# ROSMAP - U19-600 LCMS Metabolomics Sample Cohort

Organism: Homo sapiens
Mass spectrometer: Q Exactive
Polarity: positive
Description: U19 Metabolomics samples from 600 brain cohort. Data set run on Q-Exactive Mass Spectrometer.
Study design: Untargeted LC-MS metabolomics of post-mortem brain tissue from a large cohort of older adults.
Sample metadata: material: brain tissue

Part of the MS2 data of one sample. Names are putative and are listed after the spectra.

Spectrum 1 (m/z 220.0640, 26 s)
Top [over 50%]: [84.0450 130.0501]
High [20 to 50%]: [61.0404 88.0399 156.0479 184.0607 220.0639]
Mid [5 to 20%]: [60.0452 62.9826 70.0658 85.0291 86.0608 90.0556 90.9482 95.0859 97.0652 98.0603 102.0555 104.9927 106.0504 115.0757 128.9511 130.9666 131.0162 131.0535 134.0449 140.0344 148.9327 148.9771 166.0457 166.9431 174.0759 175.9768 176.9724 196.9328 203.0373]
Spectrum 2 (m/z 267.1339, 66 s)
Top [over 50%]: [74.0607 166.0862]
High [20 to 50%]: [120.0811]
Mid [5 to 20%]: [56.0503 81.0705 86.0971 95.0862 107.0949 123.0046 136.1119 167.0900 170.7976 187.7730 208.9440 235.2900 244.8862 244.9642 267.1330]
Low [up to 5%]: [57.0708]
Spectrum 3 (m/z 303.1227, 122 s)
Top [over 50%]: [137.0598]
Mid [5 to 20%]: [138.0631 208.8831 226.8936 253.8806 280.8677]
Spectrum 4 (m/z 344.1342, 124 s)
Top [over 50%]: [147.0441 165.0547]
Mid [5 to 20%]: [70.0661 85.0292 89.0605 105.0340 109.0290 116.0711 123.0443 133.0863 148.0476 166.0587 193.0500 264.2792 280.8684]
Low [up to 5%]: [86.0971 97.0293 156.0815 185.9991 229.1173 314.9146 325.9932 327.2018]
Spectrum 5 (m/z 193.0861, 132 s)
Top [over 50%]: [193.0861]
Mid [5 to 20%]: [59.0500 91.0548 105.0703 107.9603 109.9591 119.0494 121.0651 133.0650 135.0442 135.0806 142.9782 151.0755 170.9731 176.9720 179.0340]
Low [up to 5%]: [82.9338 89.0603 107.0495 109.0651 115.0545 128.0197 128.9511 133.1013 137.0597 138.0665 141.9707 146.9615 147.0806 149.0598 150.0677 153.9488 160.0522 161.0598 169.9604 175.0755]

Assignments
1 (220.0640): C8H14NO4S+; most likely C8H13NO4S as [M+H]+. No structure assigned. Class: Carboxylic acids and derivatives. Confidence 0.82.
Assigned peaks: 220.0639 precursor; 203.0373 C8H11O4S+ (loss of NH3); 184.0607 C8H10NO4+ (loss of H4S); 174.0759 C7H12NO4+ (loss of CH2S); 156.0479 C7H10NOS+ (loss of CH2O2 + H2O); 140.0344 C6H6NO3+ (loss of C2H8OS); 134.0449 C4H8NO4+ (loss of C4H6S); 131.0162 C5H7O2S+ (loss of C3H7NO2); 130.0501 C5H8NO3+ (loss of C3H6OS); 115.0757 C6H11O2+ (loss of C2H3NO2S); 106.0504 C3H8NO3+ (loss of C5H6OS); 102.0555 C4H8NO2+ (loss of C4H6O2S); 98.0603 C5H8NO+ (loss of C3H6O3S); 97.0652 C6H9O+ (loss of C2H5NO3S); 95.0859 C7H11+ (loss of CH3NO4S); 90.0556 C3H8NO2+ (loss of C5H6O2S); 88.0399 C3H6NO2+ (loss of C5H8O2S); 86.0608 C4H8NO+ (loss of C4H6O3S); 85.0291 C4H5O2+ (loss of C4H9NO2S); 84.0450 C4H6NO+ (loss of C4H8O3S); 70.0658 C4H8N+ (loss of C4H6O4S); 60.0452 C2H6NO+ (loss of C6H8O3S)
2 (267.1339): C13H19N2O4+; most likely C13H18N2O4 as [M+H]+. No structure assigned. Class: Carboxylic acids and derivatives.
Assigned peaks: 267.1330 precursor; 166.0862 C9H12NO2+ (loss of C4H7NO2); 136.1119 C9H14N+ (loss of C4H5NO4); 120.0811 C8H10N+ (loss of C5H9NO4); 95.0862 C7H11+ (loss of C6H8N2O4); 86.0971 C5H12N+ (loss of C8H7NO4); 81.0705 C6H9+ (loss of C7H10N2O4); 74.0607 C3H8NO+ (loss of C10H11NO3); 57.0708 C4H9+; 56.0503 C3H6N+
Candidates for C13H18N2O4 [M+H]+, with the chance of each: H-Thr-Phe-OH, CC(O)C(N)C(=O)NC(Cc1ccccc1)C(=O)O, p=10%; other, p=90%
3 (303.1227): C17H19O5+; most likely C17H18O5 as [M+H]+. No structure assigned. Confidence 0.93.
Assigned peaks: 137.0598 C8H9O2+ (loss of C9H10O3)
4 (344.1342): Ion formula C15H22NO8+; adduct and structure open. Class: Organooxygen compounds.
Assigned peaks: 193.0500 C10H9O4+ (loss of C5H13NO4); 165.0547 C9H9O3+ (loss of C6H13NO5); 156.0815 C11H10N+ (loss of C4H12O8); 147.0441 C9H7O2+ (loss of C6H15NO6); 133.0863 C6H13O3+; 123.0443 C7H7O2+; 109.0290 C6H5O2+; 105.0340 C7H5O+; 97.0293 C5H5O2+; 89.0605 C4H9O2+; 85.0292 C4H5O2+
5 (193.0861): Ion formula C11H13O3+; adduct and structure open.
Assigned peaks: 193.0861 precursor; 175.0755 C11H11O2+ (loss of H2O); 161.0598 C10H9O2+ (loss of CH4O); 160.0522 C10H8O2+•; 151.0755 C9H11O2+ (loss of C2H2O); 150.0677 C9H10O2+•; 149.0598 C9H9O2+ (loss of C2H4O); 147.0806 C10H11O+ (loss of CH2O2); 137.0597 C8H9O2+ (loss of C3H4O); 135.0806 C9H11O+ (loss of C2H2O2); 135.0442 C8H7O2+ (loss of C3H6O); 133.0650 C9H9O+ (loss of C2H4O2); 121.0651 C8H9O+ (loss of C3H4O2); 119.0494 C8H7O+ (loss of C3H6O2); 115.0545 C9H7+ (loss of C2H6O3); 109.0651 C7H9O+ (loss of C4H4O2); 107.0495 C7H7O+ (loss of C4H6O2); 105.0703 C8H9+ (loss of C3H4O3); 91.0548 C7H7+ (loss of C4H6O3); 59.0500 C3H7O+ (loss of C8H6O2)
